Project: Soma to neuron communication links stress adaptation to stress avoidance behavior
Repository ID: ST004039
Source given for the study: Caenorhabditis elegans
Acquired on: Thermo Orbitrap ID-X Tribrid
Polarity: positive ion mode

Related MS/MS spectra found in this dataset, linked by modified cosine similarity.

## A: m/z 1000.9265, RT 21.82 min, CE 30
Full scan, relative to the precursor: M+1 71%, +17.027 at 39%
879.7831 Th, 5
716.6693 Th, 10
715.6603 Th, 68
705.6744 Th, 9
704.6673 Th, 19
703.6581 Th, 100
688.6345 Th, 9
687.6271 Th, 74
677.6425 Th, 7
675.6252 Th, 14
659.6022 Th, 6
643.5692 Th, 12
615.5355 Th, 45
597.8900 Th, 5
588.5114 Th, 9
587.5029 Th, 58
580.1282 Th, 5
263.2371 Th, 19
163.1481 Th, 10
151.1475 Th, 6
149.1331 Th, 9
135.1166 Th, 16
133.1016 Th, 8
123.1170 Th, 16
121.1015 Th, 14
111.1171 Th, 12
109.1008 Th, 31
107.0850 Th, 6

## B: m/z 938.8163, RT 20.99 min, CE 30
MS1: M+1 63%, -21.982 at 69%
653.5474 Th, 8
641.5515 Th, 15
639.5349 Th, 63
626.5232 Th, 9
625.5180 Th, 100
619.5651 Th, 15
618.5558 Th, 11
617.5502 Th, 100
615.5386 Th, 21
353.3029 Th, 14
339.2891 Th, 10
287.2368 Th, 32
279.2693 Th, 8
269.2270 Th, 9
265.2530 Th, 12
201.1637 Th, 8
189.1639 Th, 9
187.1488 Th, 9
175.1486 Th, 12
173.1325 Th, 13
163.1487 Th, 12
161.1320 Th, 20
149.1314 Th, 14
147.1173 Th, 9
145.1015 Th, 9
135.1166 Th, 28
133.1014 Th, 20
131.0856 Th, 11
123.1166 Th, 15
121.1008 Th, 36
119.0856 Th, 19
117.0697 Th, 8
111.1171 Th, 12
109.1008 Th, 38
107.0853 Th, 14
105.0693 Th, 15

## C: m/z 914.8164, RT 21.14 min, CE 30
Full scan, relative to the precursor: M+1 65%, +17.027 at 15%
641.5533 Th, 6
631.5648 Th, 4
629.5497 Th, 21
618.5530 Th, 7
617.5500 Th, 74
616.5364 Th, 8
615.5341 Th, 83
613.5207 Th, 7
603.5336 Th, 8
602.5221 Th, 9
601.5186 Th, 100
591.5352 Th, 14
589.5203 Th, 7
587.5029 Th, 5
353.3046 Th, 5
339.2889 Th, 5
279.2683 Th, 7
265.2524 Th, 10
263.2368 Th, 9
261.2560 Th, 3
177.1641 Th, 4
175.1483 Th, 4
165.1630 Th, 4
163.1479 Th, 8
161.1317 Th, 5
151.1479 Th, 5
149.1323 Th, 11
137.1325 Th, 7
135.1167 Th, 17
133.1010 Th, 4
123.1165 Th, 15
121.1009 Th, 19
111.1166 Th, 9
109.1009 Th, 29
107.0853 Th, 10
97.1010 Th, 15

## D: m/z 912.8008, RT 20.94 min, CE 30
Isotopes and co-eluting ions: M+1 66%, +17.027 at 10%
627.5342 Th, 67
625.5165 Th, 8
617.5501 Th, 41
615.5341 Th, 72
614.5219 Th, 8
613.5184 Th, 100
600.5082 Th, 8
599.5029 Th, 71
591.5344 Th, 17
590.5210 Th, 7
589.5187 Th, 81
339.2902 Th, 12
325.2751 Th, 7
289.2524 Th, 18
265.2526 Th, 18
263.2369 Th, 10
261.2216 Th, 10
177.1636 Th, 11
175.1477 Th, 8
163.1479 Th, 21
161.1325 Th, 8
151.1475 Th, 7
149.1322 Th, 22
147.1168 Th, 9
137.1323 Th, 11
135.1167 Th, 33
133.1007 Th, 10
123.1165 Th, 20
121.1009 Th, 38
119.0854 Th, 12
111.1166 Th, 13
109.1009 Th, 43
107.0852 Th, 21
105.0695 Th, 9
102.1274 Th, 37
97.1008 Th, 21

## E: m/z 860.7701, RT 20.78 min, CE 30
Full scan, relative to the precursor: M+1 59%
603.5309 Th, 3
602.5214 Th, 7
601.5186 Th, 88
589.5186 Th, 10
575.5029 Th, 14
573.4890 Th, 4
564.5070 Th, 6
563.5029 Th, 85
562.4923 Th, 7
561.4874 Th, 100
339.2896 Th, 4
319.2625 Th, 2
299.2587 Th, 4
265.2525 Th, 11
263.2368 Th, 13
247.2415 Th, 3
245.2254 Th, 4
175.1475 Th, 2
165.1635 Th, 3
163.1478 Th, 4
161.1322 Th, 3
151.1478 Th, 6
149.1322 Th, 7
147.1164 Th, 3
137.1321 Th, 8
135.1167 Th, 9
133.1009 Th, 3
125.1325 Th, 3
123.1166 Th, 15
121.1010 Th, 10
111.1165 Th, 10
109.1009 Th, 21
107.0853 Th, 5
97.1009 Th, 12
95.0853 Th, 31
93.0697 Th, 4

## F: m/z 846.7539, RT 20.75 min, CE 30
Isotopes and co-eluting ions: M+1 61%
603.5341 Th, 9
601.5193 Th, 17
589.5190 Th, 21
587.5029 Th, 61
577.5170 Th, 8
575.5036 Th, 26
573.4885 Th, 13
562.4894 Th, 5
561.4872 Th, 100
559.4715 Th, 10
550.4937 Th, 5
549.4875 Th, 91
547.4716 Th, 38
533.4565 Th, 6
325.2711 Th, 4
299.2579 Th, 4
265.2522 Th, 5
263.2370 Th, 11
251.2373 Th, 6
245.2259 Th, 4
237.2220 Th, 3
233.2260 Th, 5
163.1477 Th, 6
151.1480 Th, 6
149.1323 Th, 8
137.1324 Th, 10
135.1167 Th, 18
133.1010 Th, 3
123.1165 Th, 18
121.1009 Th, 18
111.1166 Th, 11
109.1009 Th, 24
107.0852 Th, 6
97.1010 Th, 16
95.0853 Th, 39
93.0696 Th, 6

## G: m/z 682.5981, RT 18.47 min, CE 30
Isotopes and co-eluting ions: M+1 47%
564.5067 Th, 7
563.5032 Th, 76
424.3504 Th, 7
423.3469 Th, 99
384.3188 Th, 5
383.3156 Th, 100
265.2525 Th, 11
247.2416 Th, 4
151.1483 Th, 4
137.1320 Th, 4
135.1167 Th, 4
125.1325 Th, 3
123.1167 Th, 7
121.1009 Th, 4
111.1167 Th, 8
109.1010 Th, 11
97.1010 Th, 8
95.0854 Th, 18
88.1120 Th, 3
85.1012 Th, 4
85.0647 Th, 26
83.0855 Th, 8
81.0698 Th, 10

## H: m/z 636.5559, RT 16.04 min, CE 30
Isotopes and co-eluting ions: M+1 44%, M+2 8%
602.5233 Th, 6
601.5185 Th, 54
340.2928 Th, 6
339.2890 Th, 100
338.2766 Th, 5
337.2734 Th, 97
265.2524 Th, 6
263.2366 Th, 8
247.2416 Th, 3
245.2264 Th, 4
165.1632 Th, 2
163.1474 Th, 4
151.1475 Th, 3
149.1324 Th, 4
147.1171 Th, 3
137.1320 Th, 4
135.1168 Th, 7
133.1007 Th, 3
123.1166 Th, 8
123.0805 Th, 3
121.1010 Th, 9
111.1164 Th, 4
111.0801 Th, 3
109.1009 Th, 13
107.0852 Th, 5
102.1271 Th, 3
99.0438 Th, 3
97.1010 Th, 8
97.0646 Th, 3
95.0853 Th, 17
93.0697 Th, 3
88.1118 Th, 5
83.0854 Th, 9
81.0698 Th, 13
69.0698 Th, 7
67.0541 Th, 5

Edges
C vs E: delta m/z 54.0463, +C4H6
E vs G: delta m/z 178.1720, +C13H22
E vs F: delta m/z 14.0161, +CH2
E vs H: delta m/z 224.2141, +C15H28O
B vs C: delta m/z 23.9999, +C2
C vs D: delta m/z 2.0155, +H2
A vs C: delta m/z 86.1101, +C6H14

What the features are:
E: Lipid: TG 51:3 (C54H98O6, [M+NH4]+).
C: [M+NH4]+ of TG 55:4, C58H104O6 (rule-based lipid annotation).
G: Likely formula C41H76O6 ([M+NH4]+, ion C41H80NO6+). Likely class: Glycerolipids.
F: triacylglycerol; TG 50:3; C53H96O6; [M+NH4]+.
H: Level 3: DG 18:1_18:2 | C39H70O5 | [M+NH4]+.
B: Level 3: TG 57:6 | C60H104O6 | [M+NH4]+.
D: Composition C58H106NO6+; not identified further. Likely class: Glycerolipids.
A: [M+NH4]+ of TG 61:3, C64H118O6 (rule-based lipid annotation).
